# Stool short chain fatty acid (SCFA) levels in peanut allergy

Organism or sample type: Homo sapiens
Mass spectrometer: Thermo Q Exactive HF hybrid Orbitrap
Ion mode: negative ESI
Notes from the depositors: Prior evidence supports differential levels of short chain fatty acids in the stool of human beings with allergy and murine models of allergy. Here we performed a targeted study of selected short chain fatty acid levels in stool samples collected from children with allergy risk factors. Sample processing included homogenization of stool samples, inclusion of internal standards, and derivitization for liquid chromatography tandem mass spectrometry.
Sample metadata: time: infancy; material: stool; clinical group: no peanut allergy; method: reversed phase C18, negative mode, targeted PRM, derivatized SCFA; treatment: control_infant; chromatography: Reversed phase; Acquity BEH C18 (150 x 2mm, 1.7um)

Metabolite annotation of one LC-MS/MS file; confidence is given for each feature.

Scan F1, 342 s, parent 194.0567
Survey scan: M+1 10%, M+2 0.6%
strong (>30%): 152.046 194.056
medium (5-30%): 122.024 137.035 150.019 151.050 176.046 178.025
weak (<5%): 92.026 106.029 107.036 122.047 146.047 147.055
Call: Ion formula C8H8N3O3-; adduct and structure open. Possibly formed in the source. Confidence 1.00.
Fragment ions: 122.024 C6H4NO2- (C2H4N2O lost) | 137.035 C6H5N2O2- (C2H3NO lost) | 150.019 C7H4NO3- (CH4N2 lost) | 151.050 C7H7N2O2- (HNCO lost) | 152.046 C6H6N3O2- (C2H2O lost) | 176.046 C8H6N3O2- (H2O lost) | 178.025 C7H4N3O3- (CH4 lost) | 194.056 C8H8N3O3- precursor

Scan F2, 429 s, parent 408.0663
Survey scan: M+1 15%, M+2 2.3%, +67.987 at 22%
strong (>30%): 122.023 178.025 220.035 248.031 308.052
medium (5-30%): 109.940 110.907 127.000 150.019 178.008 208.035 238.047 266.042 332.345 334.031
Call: Unassigned.

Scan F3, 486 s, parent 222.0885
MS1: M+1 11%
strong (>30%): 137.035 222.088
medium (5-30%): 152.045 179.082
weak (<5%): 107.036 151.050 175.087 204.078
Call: Ion C10H12N3O3-, likely [M-H]- of C10H13N3O3; structure open. Likely class: Benzene and substituted derivatives. Confidence 0.98.
Ranked candidates for C10H13N3O3 [M-H]-: N'-(4-nitrophenyl)butanehydrazide, CCCC(=O)NNc1ccc([N+](=O)[O-])cc1, p=11% | 2-methyl-N'-(3-nitrophenyl)propanehydrazide, CC(C)C(=O)NNc1cccc([N+](=O)[O-])c1, p=5% | CC(C)C(=O)NNc1ccc([N+](=O)[O-])cc1 (in silico), p=3% | not listed, p=81%
Fragment ions: 137.035 C6H5N2O2- (C4H7NO lost) | 151.050 C7H7N2O2- (C3H5NO lost) | 152.045 C6H6N3O2- (C4H6O lost) | 179.082 C9H11N2O2- (HNCO lost) | 222.088 C10H12N3O3- precursor

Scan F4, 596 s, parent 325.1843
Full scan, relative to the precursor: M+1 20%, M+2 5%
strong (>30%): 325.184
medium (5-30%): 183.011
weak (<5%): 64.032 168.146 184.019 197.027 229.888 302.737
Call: Ion C18H29O3S-, likely [M-H]- of C18H30O3S; structure open. Likely class: Benzene and substituted derivatives. Confidence 0.94.
Ranked candidates for C18H30O3S [M-H]-: 4-dodecan-6-ylbenzenesulfonic acid, CCCCCCC(CCCCC)c1ccc(S(=O)(=O)O)cc1, p=24% | 4-dodecan-3-ylbenzenesulfonic acid, CCCCCCCCCC(CC)c1ccc(S(=O)(=O)O)cc1, p=13% | 4-dodecan-5-ylbenzenesulfonic acid, CCCCCCCC(CCCC)c1ccc(S(=O)(=O)O)cc1, p=11% | Dodecylbenzenesulfonic acid, CCCCCCCCCCCCc1ccc(S(=O)(=O)O)cc1, p=5% | 4-dodecan-4-ylbenzenesulfonic acid, CCCCCCCCC(CCC)c1ccc(S(=O)(=O)O)cc1, p=4% | not listed, p=43%
Fragment ions: 64.032 C5H4-• | 183.011 C8H7O3S- | 184.019 C8H8O3S-• | 197.027 C9H9O3S- | 325.184 C18H29O3S- precursor

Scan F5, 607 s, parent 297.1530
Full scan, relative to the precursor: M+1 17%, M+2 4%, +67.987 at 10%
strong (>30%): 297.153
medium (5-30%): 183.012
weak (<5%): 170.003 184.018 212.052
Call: Ion C16H25O3S-, likely [M-H]- of C16H26O3S; structure open. Confidence 1.00.
Ranked candidates for C16H26O3S [M-H]-: 4-decan-3-ylbenzenesulfonic acid, CCCCCCCC(CC)c1ccc(S(=O)(=O)O)cc1, p=19% | 4-decan-2-ylbenzenesulfonic acid, CCCCCCCCC(C)c1ccc(S(=O)(=O)O)cc1, p=7% | 4-decylbenzenesulfonic acid, CCCCCCCCCCc1ccc(S(=O)(=O)O)cc1, p=5% | 4-decan-5-ylbenzenesulfonic acid, CCCCCC(CCCC)c1ccc(S(=O)(=O)O)cc1, p=4% | C10-LAS, CCCCCCC(CCC)c1ccc(S(=O)(=O)O)cc1, p=4% | not listed, p=61%
Fragment ions: 183.012 C8H7O3S- | 297.153 C16H25O3S- precursor

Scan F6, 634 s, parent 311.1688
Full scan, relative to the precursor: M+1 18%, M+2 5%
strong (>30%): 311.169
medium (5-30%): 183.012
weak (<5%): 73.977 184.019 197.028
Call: Ion C17H27O3S-, likely [M-H]- of C17H28O3S; structure open. Likely class: Benzene and substituted derivatives. Confidence 0.98.
Ranked candidates for C17H28O3S [M-H]-: 4-undecan-3-ylbenzenesulfonic acid, CCCCCCCCC(CC)c1ccc(S(=O)(=O)O)cc1, p=13% | 4-undecan-6-ylbenzenesulfonic acid, CCCCCC(CCCCC)c1ccc(S(=O)(=O)O)cc1, p=11% | C11-LAS, CCCCCCC(CCCC)c1ccc(S(=O)(=O)O)cc1, p=7% | 4-undecan-2-ylbenzenesulfonic acid, CCCCCCCCCC(C)c1ccc(S(=O)(=O)O)cc1, p=7% | not listed, p=62%
Fragment ions: 183.012 C8H7O3S- | 184.019 C8H8O3S-• | 197.028 C9H9O3S- | 311.169 C17H27O3S- precursor

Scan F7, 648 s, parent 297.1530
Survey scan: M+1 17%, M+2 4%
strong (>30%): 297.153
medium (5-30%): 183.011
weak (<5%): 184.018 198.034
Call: Ion C16H25O3S-, likely [M-H]- of C16H26O3S; structure open. Likely class: Benzene and substituted derivatives. Confidence 1.00.
Ranked candidates for C16H26O3S [M-H]-: 4-decan-3-ylbenzenesulfonic acid, CCCCCCCC(CC)c1ccc(S(=O)(=O)O)cc1, p=19% | 4-decan-2-ylbenzenesulfonic acid, CCCCCCCCC(C)c1ccc(S(=O)(=O)O)cc1, p=7% | 4-decylbenzenesulfonic acid, CCCCCCCCCCc1ccc(S(=O)(=O)O)cc1, p=5% | 4-decan-5-ylbenzenesulfonic acid, CCCCCC(CCCC)c1ccc(S(=O)(=O)O)cc1, p=4% | C10-LAS, CCCCCCC(CCC)c1ccc(S(=O)(=O)O)cc1, p=4% | not listed, p=61%
Fragment ions: 183.011 C8H7O3S- | 297.153 C16H25O3S- precursor

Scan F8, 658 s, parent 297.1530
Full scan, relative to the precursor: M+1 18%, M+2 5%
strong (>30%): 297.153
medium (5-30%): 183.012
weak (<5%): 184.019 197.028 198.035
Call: Ion C16H25O3S-, likely [M-H]- of C16H26O3S; structure open. Likely class: Benzene and substituted derivatives. Confidence 1.00.
Ranked candidates for C16H26O3S [M-H]-: 4-decan-3-ylbenzenesulfonic acid, CCCCCCCC(CC)c1ccc(S(=O)(=O)O)cc1, p=19% | 4-decan-2-ylbenzenesulfonic acid, CCCCCCCCC(C)c1ccc(S(=O)(=O)O)cc1, p=7% | 4-decylbenzenesulfonic acid, CCCCCCCCCCc1ccc(S(=O)(=O)O)cc1, p=5% | 4-decan-5-ylbenzenesulfonic acid, CCCCCC(CCCC)c1ccc(S(=O)(=O)O)cc1, p=4% | C10-LAS, CCCCCCC(CCC)c1ccc(S(=O)(=O)O)cc1, p=4% | not listed, p=61%
Fragment ions: 183.012 C8H7O3S- | 297.153 C16H25O3S- precursor
